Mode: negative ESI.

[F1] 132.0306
[115.0038|1000 (C4H3O4-);71.0138|805 (C3H3O2-);88.0405|365 (C3H6NO2-);72.9931|171 (C2HO3-);89.0245|77 (C3H5O3-);132.0304|76 (C4H6NO4- (precursor))]
Annotation: Aspartic acid, NC(CC(=O)O)C(=O)O; C4H7NO4, [M-H]-. No standard was run. Class: Carboxylic acids and derivatives. (p = 0.95). Energy setting: 27.5.
Ranked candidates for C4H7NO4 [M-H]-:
- Aspartic acid, NC(CC(=O)O)C(=O)O 95%
- something else 5%

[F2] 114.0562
[114.0562|1000 (C5H8NO2- (precursor));71.0138|117 (C3H3O2-);66.0349|30 (C4H4N-);86.0249|20 (C3H4NO2-);70.0298|12 (C3H4NO-);71.0501|10 (C4H7O-);59.0138|8 (C2H3O2-);87.0086|5]
Annotation: C5H8NO2-; most likely C5H9NO2 as [M-H]-. No structure assigned. (p = 0.96). Energy setting: 27.5.
Ranked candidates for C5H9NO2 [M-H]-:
- 3-aminocyclobutane-1-carboxylic acid, NC1CC(C(=O)O)C1 14%
- 4-methylazetidine-2-carboxylic acid, CC1CC(C(=O)O)N1 5%
- 1-methylazetidine-2-carboxylic acid, CN1CCC1C(=O)O 4%
- 2-aminocyclobutane-1-carboxylic acid, NC1CCC1C(=O)O 4%
- something else 73%

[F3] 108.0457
[108.0457|1000 (C6H6NO- (precursor));81.0347|14 (C5H5O-);91.0191|8;90.0352|6 (C6H4N-);65.9015|5]
Annotation: 2-aminophenol, Nc1ccccc1O; C6H7NO, [M-H]-. No standard was run. (p = 0.92). Energy setting: 27.5.
Ranked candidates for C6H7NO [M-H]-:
- 2-aminophenol, Nc1ccccc1O 92%
- something else 8%

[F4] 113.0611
[85.0296|1000 (C4H5O2-);113.0610|492 (C6H9O2- (precursor));57.0346|411 (C3H5O-);69.0346|264 (C4H5O-);55.0187|149 (C3H3O-);84.0216|148;83.0141|135 (C4H3O2-);68.9957|104;95.0144|79;71.0140|76 (C3H3O2-);67.0190|73 (C4H3O-);72.0092|64;50.9990|55]
Annotation: The ion is C6H9O2-. (p = 1.00). Energy setting: 27.5.

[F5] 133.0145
[115.0039|1000 (C4H3O4-);71.0139|953 (C3H3O2-);72.9932|229 (C2HO3-);133.0146|205 (C4H5O5- (precursor));89.0246|86 (C3H5O3-);116.0072|49;59.0138|24]
Annotation: The ion is C4H5O5-. (p = 1.00). Energy setting: 27.5.

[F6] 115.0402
[71.0502|1000 (C4H7O-);71.0139|484 (C3H3O2-);115.0403|279 (C5H7O3- (precursor));97.0296|200 (C5H5O2-);72.0536|53;69.0346|51 (C4H5O-)]
Annotation: The ion is C5H7O3-. (p = 1.00). Energy setting: 27.5.

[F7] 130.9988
[59.0138|1000 (C2H3O2-);57.0345|256;87.0452|238;85.0295|203;69.0347|122;113.0243|64;72.9931|55 (C2HO3-);85.0658|50;73.0295|46;71.0138|34;58.0060|25;68.9980|25;88.0403|22;60.0171|20]
Annotation: C4H3O5-; most likely C4H4O5 as [M-H]-. No structure assigned. (p = 0.95). Energy setting: 27.5.

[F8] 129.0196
[67.0190|1000 (C4H3O-);85.0296|796 (C4H5O2-);57.0346|509 (C3H5O-);129.0196|392 (C5H5O4- (precursor));55.0187|221 (C3H3O-);88.0405|165;101.0243|161 (C4H5O3-);68.9980|143 (C3HO2-);72.9932|130 (C2HO3-);87.0089|106 (C3H3O3-);73.0295|80 (C3H5O2-);111.0083|68 (C5H3O3-);71.0138|66 (C3H3O2-);55.0322|60;61.9350|55]
Annotation: The ion is C5H5O4-. (p = 1.00). Energy setting: 27.5.

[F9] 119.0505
[119.0504|1000 (C8H7O- (precursor));101.0398|410 (C8H5-);117.0349|262;59.0138|65;91.0554|49 (C7H7-);101.9243|29;102.0432|24;71.0139|23;93.0344|21 (C6H5O-);72.9931|14;70.0296|13;82.8834|13;107.9100|11]
Annotation: C8H7O-; most likely C8H8O as [M-H]-. No structure assigned. (p = 0.99). Energy setting: 27.5.
Ranked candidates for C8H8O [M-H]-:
- Phenylacetaldehyde, O=CCc1ccccc1 38%
- Acetophenone, CC(=O)c1ccccc1 10%
- cyclooctatetraenol, OC1=CC=CC=CC=C1 7%
- something else 45%

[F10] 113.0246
[85.0296|1000 (C4H5O2-);57.0345|357 (C3H5O-);113.0246|232 (C5H5O3- (precursor));69.0346|221 (C4H5O-);84.0217|162;55.0188|152 (C3H3O-);83.0141|76 (C4H3O2-);96.0091|71;70.0299|69;68.9957|55;95.0250|53;71.0138|52 (C3H3O2-);86.0328|40;66.0349|33;97.0171|24]
Annotation: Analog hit: 1,2,4-benzenetriol | Oc1ccc(O)c(O)c1 | [M-H]- | delta -12.0000 | -C. 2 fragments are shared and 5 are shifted. That gives C5H6O3 ([M-H]-). The formula is firmer than the structure. Energy setting: 27.5.

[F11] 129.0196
[67.0190|1000 (C4H3O-);85.0296|675 (C4H5O2-);57.0346|467 (C3H5O-);129.0196|334 (C5H5O4- (precursor));55.0188|170 (C3H3O-);71.0139|128 (C3H3O2-);68.9983|101 (C3HO2-);73.0295|100 (C3H5O2-);88.0406|100;72.9931|87 (C2HO3-);101.0244|69 (C4H5O3-);99.0087|64 (C4H3O3-);83.0139|63 (C4H3O2-);58.0298|46;111.0461|46;51.9927|44;53.9331|41]
Annotation: The ion is C5H5O4-. (p = 1.00). Energy setting: 27.5.

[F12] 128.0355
[128.0355|1000 (C5H6NO3- (precursor));85.0295|145 (C4H5O2-);101.0245|39 (C4H5O3-);67.0188|37 (C4H3O-);82.0298|35 (C4H4NO-);57.0344|23 (C3H5O-);55.0187|17 (C3H3O-);68.9983|14 (C3HO2-);71.0137|14 (C3H3O2-)]
Annotation: The ion is C5H6NO3-. (p = 1.00). Energy setting: 27.5.

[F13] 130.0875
[130.0875|1000 (C6H12NO2- (precursor));57.0346|137 (C3H5O-);69.0346|70 (C4H5O-);85.0294|65 (C4H5O2-);87.0451|58 (C4H7O2-);113.0244|29;59.0138|27 (C2H3O2-);58.0060|19;84.0819|18 (C5H10N-);71.0138|17 (C3H3O2-);82.0663|10 (C5H8N-);110.8891|10]
Annotation: The ion is C6H12NO2-. Class: Carboxylic acids and derivatives. (p = 1.00). Energy setting: 27.5.

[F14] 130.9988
[59.0138|1000 (C2H3O2-);57.0345|142;85.0296|135;87.0452|84;69.0346|48;72.9930|43 (C2HO3-);73.0293|34;58.0060|33;69.9547|26;113.0249|25;71.0138|21]
Annotation: C4H3O5-; most likely C4H4O5 as [M-H]-. No structure assigned. (p = 0.96). Energy setting: 27.5.

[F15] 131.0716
[85.0660|1000 (C5H9O-);131.0715|366 (C6H11O3- (precursor));57.0345|230 (C3H5O-);69.0346|211 (C4H5O-);87.0452|122 (C4H7O2-);85.0296|115 (C4H5O2-);113.0244|45;86.0694|38;59.0139|37;71.0139|32;58.0059|25;73.0297|21]
Annotation: The ion is C6H11O3-. (p = 1.00). Energy setting: 27.5.

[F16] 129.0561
[85.0659|1000 (C5H9O-);88.0403|359;85.0297|334 (C4H5O2-);55.0188|275 (C3H3O-);73.0296|203 (C3H5O2-);111.0089|168;57.0345|131 (C3H5O-);86.0613|129;101.0245|127 (C4H5O3-);67.0191|124 (C4H3O-);87.0090|124 (C3H3O3-);129.0562|119 (C6H9O3- (precursor));72.9931|107 (C2HO3-);71.0141|102 (C3H3O2-);68.9982|97 (C3HO2-);99.0094|95 (C4H3O3-);58.0299|93;112.0407|92;83.0141|88 (C4H3O2-);112.9072|87;59.0137|66 (C2H3O2-);58.9537|57;75.0973|54]
Annotation: The ion is C6H9O3-. (p = 1.00). Energy setting: 27.5.

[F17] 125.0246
[57.0345|1000;125.0246|599 (C6H5O3- (precursor));83.0139|140 (C4H3O2-);81.0346|39;58.0378|25]
Annotation: C6H5O3-; most likely C6H6O3 as [M-H]-. No structure assigned. (p = 0.99). Energy setting: 27.5.
Ranked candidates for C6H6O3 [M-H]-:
- O=C1C=C(O)CC(O)=C1 (in silico) 23%
- 6-methylidenepyran-2,4-diol, C=C1C=C(O)C=C(O)O1 5%
- something else 72%

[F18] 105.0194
[105.0194|1000 (C3H5O4- (precursor));75.0088|550 (C2H3O3-);72.9931|529 (C2HO3-);59.0138|288 (C2H3O2-);103.0038|11]
Annotation: The ion is C3H5O4-. (p = 1.00). Energy setting: 27.5.

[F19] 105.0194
[105.0195|1000 (C3H5O4- (precursor));75.0088|575 (C2H3O3-);72.9932|512 (C2HO3-);59.0138|296 (C2H3O2- acetate or sugar cross-ring ion);103.0038|19]
Annotation: C3H6O4, seen as [M-H]-. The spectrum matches Glyceric acid, C(O)C(O)C(=O)O (MSI level 2). Regioisomers cannot be ruled out by MS2. Energy setting: 27.5.

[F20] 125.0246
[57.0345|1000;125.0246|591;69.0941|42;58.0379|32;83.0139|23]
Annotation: C6H5O3-; most likely C6H6O3 as [M-H]-. No structure assigned. (p = 0.99). Energy setting: 27.5.
Ranked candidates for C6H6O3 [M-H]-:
- O=C1C=C(O)CC(O)=C1 (in silico) 23%
- 6-methylidenepyran-2,4-diol, C=C1C=C(O)C=C(O)O1 5%
- something else 72%

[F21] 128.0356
[128.0355|1000 (C5H6NO3- (precursor));67.0188|112 (C4H3O-);85.0297|80 (C4H5O2-);57.0346|55 (C3H5O-);82.0300|46 (C4H4NO-);55.0188|32 (C3H3O-);70.9692|21;68.9983|20 (C3HO2-);72.9932|16 (C2HO3-);84.0455|13 (C4H6NO-);71.0141|11 (C3H3O2-)]
Annotation: The ion is C5H6NO3-. (p = 1.00). Energy setting: 27.5.

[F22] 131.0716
[85.0660|1000 (C5H9O-);131.0715|366 (C6H11O3- (precursor));57.0345|230 (C3H5O-);69.0346|211 (C4H5O-);87.0452|122 (C4H7O2-);85.0296|115 (C4H5O2-);113.0244|45;86.0694|38;59.0139|37;71.0139|32;58.0059|25;73.0297|21]
Annotation: The ion is C6H11O3-. Class: Fatty Acyls. (p = 1.00). Energy setting: 27.5.

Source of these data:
Organism listed for the study: Clematis chinensis
Acquired on: Q Exactive
Title: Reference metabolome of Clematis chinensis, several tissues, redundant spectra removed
